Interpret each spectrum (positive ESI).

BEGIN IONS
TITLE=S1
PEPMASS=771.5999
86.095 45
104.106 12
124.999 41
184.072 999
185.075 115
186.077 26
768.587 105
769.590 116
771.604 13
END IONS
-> No annotation. RT 1102 s.

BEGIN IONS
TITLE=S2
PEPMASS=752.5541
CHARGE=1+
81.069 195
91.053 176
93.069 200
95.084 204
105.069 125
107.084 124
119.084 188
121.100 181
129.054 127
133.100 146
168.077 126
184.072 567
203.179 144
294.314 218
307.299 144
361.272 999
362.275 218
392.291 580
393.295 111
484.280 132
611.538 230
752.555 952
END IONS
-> Composition C43H79NO7P+; not identified further. Likely class: Glycerophospholipids. RT 1094 s.
Peak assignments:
- 81.069 C6H9+
- 91.053 C7H7+
- 93.069 C7H9+
- 95.084 C7H11+
- 105.069 C8H9+
- 107.084 C8H11+
- 119.084 C9H11+
- 121.100 C9H13+
- 129.054 C6H9O3+
- 133.100 C10H13+
- 168.077 C5H15NO3P+
- 203.179 C15H23+
- 294.314 C20H40N+
- 307.299 C21H39O+
- 361.272 C23H37O3+
- 484.280 C25H43NO6P+
- 611.538 C41H71O3+
- 752.555 precursor

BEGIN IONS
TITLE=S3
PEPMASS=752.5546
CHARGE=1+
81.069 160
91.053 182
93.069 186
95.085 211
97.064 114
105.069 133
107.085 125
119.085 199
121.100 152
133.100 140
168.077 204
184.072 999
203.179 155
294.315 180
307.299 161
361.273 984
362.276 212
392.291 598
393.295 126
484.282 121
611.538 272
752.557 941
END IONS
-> Composition C43H79NO7P+; not identified further. Likely class: Glycerophospholipids. RT 1064 s.
Peak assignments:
- 81.069 C6H9+
- 91.053 C7H7+
- 93.069 C7H9+
- 95.085 C7H11+
- 97.064 C6H9O+
- 105.069 C8H9+
- 107.085 C8H11+
- 119.085 C9H11+
- 121.100 C9H13+
- 133.100 C10H13+
- 168.077 C5H15NO3P+
- 203.179 C15H23+
- 294.315 C20H40N+
- 307.299 C21H39O+
- 361.273 C23H37O3+
- 484.282 C25H43NO6P+
- 611.538 C41H71O3+
- 752.557 precursor

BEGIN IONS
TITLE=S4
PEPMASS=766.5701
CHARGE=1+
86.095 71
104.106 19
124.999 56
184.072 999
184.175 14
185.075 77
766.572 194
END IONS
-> Level 3: PC O-36:5 | C44H80NO7P | [M+H]+. RT 1110 s.
Peak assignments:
- 86.095 C5H12N+
- 124.999 C2H6O4P+
- 766.572 precursor

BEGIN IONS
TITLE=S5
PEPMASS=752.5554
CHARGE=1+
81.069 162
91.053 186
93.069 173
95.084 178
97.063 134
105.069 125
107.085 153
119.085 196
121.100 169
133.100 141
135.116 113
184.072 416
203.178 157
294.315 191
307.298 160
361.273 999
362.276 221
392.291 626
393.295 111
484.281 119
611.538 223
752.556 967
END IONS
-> Composition C43H79NO7P+; not identified further. Likely class: Glycerophospholipids. RT 1109 s.
Peak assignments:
- 81.069 C6H9+
- 91.053 C7H7+
- 93.069 C7H9+
- 95.084 C7H11+
- 97.063 C6H9O+
- 105.069 C8H9+
- 107.085 C8H11+
- 119.085 C9H11+
- 121.100 C9H13+
- 133.100 C10H13+
- 135.116 C10H15+
- 203.178 C15H23+
- 294.315 C20H40N+
- 307.298 C21H39O+
- 361.273 C23H37O3+
- 484.281 C25H43NO6P+
- 611.538 C41H71O3+
- 752.556 precursor

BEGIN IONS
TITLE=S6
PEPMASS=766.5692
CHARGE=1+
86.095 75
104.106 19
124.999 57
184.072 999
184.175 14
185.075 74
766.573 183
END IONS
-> Lipid: PC O-36:5 (C44H80NO7P, [M+H]+). Sum composition; the individual chains are not resolved. RT 1097 s.
Peak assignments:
- 86.095 C5H12N+
- 124.999 C2H6O4P+
- 766.573 precursor

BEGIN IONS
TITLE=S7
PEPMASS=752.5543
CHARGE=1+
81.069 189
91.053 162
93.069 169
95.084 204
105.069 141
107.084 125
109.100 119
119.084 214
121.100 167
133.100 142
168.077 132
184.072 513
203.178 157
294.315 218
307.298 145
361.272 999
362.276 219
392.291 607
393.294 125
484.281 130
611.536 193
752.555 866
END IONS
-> Composition C43H79NO7P+; not identified further. Likely class: Glycerophospholipids. RT 1095 s.
Peak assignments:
- 81.069 C6H9+
- 91.053 C7H7+
- 93.069 C7H9+
- 95.084 C7H11+
- 105.069 C8H9+
- 107.084 C8H11+
- 109.100 C8H13+
- 119.084 C9H11+
- 121.100 C9H13+
- 133.100 C10H13+
- 168.077 C5H15NO3P+
- 203.178 C15H23+
- 294.315 C20H40N+
- 307.298 C21H39O+
- 361.272 C23H37O3+
- 484.281 C25H43NO6P+
- 611.536 C41H71O3+
- 752.555 precursor

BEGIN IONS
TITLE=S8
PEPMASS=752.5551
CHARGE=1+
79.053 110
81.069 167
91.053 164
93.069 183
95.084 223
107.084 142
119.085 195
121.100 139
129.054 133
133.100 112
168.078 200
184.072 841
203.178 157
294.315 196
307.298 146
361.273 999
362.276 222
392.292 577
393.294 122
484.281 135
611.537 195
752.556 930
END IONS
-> Composition C43H79NO7P+; not identified further. Likely class: Glycerophospholipids. RT 1078 s.
Peak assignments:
- 79.053 C6H7+
- 81.069 C6H9+
- 91.053 C7H7+
- 93.069 C7H9+
- 95.084 C7H11+
- 107.084 C8H11+
- 119.085 C9H11+
- 121.100 C9H13+
- 129.054 C6H9O3+
- 133.100 C10H13+
- 168.078 C5H15NO3P+
- 203.178 C15H23+
- 294.315 C20H40N+
- 307.298 C21H39O+
- 361.273 C23H37O3+
- 484.281 C25H43NO6P+
- 611.537 C41H71O3+
- 752.556 precursor

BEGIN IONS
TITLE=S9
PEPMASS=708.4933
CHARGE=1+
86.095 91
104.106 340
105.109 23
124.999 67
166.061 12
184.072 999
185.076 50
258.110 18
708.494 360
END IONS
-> [M+H]+ of PC O-32:6, C40H70NO7P (rule-based lipid annotation). Only the total of carbons and double bonds is known. RT 1077 s.
Peak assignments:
- 86.095 C5H12N+
- 104.106 C5H14NO+
- 124.999 C2H6O4P+
- 708.494 precursor

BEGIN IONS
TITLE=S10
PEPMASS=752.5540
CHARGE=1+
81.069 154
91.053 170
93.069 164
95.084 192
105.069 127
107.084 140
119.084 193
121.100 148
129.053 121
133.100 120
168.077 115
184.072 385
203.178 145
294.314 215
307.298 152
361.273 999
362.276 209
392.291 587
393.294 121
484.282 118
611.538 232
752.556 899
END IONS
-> Composition C43H79NO7P+; not identified further. Likely class: Glycerophospholipids. RT 1111 s.
Peak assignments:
- 81.069 C6H9+
- 91.053 C7H7+
- 93.069 C7H9+
- 95.084 C7H11+
- 105.069 C8H9+
- 107.084 C8H11+
- 119.084 C9H11+
- 121.100 C9H13+
- 129.053 C6H9O3+
- 133.100 C10H13+
- 168.077 C5H15NO3P+
- 203.178 C15H23+
- 294.314 C20H40N+
- 307.298 C21H39O+
- 361.273 C23H37O3+
- 484.282 C25H43NO6P+
- 611.538 C41H71O3+
- 752.556 precursor

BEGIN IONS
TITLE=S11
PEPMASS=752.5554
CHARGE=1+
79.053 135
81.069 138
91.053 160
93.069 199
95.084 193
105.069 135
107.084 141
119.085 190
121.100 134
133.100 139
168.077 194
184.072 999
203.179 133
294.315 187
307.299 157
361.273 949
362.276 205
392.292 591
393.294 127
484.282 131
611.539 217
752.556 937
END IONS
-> Composition C43H79NO7P+; not identified further. Likely class: Glycerophospholipids. RT 1063 s.
Peak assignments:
- 79.053 C6H7+
- 81.069 C6H9+
- 91.053 C7H7+
- 93.069 C7H9+
- 95.084 C7H11+
- 105.069 C8H9+
- 107.084 C8H11+
- 119.085 C9H11+
- 121.100 C9H13+
- 133.100 C10H13+
- 168.077 C5H15NO3P+
- 203.179 C15H23+
- 294.315 C20H40N+
- 307.299 C21H39O+
- 484.282 C25H43NO6P+
- 611.539 C41H71O3+
- 752.556 precursor

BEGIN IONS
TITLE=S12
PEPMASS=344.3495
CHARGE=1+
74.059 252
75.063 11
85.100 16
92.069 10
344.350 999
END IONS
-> Likely formula C21H45NO2 ([M+H]+, ion C21H46NO2+). RT 1079 s.
Candidates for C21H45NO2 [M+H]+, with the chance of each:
- 1-amino-3-octadecoxypropan-2-ol, CCCCCCCCCCCCCCCCCCOCC(O)CN (0.11)
- 2-amino-3-octadecoxypropan-1-ol, CCCCCCCCCCCCCCCCCCOCC(N)CO (0.04)
- something else (0.85)
Peak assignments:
- 74.059 C3H8NO+
- 85.100 C6H13+
- 92.069 C3H10NO2+
- 344.350 precursor

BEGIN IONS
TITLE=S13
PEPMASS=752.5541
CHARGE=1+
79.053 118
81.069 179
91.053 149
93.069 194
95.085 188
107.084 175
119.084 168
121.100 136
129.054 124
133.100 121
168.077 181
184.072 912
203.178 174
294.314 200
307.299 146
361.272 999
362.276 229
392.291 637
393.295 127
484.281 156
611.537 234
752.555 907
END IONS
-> Composition C43H79NO7P+; not identified further. Likely class: Glycerophospholipids. RT 1077 s.
Peak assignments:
- 79.053 C6H7+
- 81.069 C6H9+
- 91.053 C7H7+
- 93.069 C7H9+
- 95.085 C7H11+
- 107.084 C8H11+
- 119.084 C9H11+
- 121.100 C9H13+
- 129.054 C6H9O3+
- 133.100 C10H13+
- 168.077 C5H15NO3P+
- 203.178 C15H23+
- 294.314 C20H40N+
- 307.299 C21H39O+
- 361.272 C23H37O3+
- 484.281 C25H43NO6P+
- 611.537 C41H71O3+
- 752.555 precursor

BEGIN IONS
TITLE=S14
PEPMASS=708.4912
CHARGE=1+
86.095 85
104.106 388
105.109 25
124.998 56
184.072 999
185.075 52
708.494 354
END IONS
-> Level 3: PC O-32:6 | C40H70NO7P | [M+H]+. Sum composition; the individual chains are not resolved. RT 1076 s.
Peak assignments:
- 86.095 C5H12N+
- 104.106 C5H14NO+
- 124.998 C2H6O4P+
- 708.494 precursor

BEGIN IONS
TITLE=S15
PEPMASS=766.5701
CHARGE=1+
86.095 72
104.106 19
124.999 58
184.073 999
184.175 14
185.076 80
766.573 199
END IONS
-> Lipid: PC O-36:5 (C44H80NO7P, [M+H]+). RT 1112 s.
Peak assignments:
- 86.095 C5H12N+
- 124.999 C2H6O4P+
- 766.573 precursor

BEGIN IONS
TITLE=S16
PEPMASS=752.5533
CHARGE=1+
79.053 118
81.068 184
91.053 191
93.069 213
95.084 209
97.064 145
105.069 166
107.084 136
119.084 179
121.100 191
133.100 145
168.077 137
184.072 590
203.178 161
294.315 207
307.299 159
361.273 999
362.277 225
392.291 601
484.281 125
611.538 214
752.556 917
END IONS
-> Composition C43H79NO7P+; not identified further. Likely class: Glycerophospholipids. RT 1093 s.
Peak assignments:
- 79.053 C6H7+
- 81.068 C6H9+
- 91.053 C7H7+
- 93.069 C7H9+
- 95.084 C7H11+
- 97.064 C6H9O+
- 105.069 C8H9+
- 107.084 C8H11+
- 119.084 C9H11+
- 121.100 C9H13+
- 133.100 C10H13+
- 168.077 C5H15NO3P+
- 203.178 C15H23+
- 294.315 C20H40N+
- 307.299 C21H39O+
- 361.273 C23H37O3+
- 484.281 C25H43NO6P+
- 611.538 C41H71O3+
- 752.556 precursor

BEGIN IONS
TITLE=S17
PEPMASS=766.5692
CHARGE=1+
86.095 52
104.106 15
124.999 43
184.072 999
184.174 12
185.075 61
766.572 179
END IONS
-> ether phosphatidylcholine; PC O-36:5; C44H80NO7P; [M+H]+. RT 1095 s.
Peak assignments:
- 86.095 C5H12N+
- 124.999 C2H6O4P+
- 766.572 precursor

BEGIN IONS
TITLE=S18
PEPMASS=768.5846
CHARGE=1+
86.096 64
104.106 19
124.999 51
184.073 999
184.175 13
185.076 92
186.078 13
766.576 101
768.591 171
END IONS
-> ether phosphatidylcholine; PC O-36:4; C44H82NO7P; [M+H]+. RT 1087 s.
Peak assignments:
- 86.096 C5H12N+
- 124.999 C2H6O4P+
- 768.591 precursor

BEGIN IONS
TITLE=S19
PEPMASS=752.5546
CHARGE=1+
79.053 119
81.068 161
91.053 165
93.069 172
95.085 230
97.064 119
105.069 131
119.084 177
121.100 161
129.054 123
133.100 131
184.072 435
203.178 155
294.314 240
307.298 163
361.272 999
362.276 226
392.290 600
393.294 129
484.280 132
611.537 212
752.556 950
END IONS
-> Composition C43H79NO7P+; not identified further. Likely class: Glycerophospholipids. RT 1108 s.
Peak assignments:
- 79.053 C6H7+
- 81.068 C6H9+
- 91.053 C7H7+
- 93.069 C7H9+
- 95.085 C7H11+
- 97.064 C6H9O+
- 105.069 C8H9+
- 119.084 C9H11+
- 121.100 C9H13+
- 129.054 C6H9O3+
- 133.100 C10H13+
- 203.178 C15H23+
- 294.314 C20H40N+
- 307.298 C21H39O+
- 361.272 C23H37O3+
- 484.280 C25H43NO6P+
- 611.537 C41H71O3+
- 752.556 precursor

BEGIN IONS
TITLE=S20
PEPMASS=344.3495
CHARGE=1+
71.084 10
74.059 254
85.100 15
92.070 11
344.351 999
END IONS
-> Likely formula C21H45NO2 ([M+H]+, ion C21H46NO2+). RT 1076 s.
Candidates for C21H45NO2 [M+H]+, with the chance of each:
- 1-amino-3-octadecoxypropan-2-ol, CCCCCCCCCCCCCCCCCCOCC(O)CN (0.11)
- 2-amino-3-octadecoxypropan-1-ol, CCCCCCCCCCCCCCCCCCOCC(N)CO (0.04)
- something else (0.85)
Peak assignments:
- 74.059 C3H8NO+
- 85.100 C6H13+
- 92.070 C3H10NO2+
- 344.351 precursor

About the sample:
Organism: Orbicella faveolata
Instrument: impact II
Study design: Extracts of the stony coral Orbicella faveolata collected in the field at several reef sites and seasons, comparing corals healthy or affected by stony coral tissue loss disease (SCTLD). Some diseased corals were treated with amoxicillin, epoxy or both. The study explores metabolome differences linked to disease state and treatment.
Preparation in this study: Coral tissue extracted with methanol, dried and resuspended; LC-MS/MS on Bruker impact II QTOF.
Sample metadata: time: Winter; material: coral tissue extract
Study: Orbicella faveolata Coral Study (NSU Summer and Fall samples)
